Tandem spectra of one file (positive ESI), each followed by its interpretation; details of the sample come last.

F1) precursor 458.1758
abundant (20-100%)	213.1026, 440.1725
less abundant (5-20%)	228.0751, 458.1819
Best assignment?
No annotation. RT = 5.7 min

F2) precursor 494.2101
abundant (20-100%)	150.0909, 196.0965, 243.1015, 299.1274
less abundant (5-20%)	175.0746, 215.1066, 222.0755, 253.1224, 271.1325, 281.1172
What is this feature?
Unknown. RT = 5.7 min

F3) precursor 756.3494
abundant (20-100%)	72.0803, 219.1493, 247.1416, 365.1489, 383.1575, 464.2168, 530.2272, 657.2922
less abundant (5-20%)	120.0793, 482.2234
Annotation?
Formula C40H46FN7O7 ([M+H]+), rings plus double bonds: 21. No structure assigned. RT = 5.9 min

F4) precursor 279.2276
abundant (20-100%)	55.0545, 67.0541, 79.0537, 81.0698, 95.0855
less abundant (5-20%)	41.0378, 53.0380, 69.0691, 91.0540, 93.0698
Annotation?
Ion C16H32NaO2+; neutral C16H32O2, RDBE 1; structure open. RT = 7.2 min

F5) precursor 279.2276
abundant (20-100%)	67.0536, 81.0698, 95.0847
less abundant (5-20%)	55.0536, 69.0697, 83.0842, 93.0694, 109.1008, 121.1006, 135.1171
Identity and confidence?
Formula C16H32O2 ([M+Na]+), rings plus double bonds: 1. No structure assigned. RT = 7.2 min

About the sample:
Species: Penicillium atrosanguineum
MS platform: 6545 Q-TOF LC/MS
Preparation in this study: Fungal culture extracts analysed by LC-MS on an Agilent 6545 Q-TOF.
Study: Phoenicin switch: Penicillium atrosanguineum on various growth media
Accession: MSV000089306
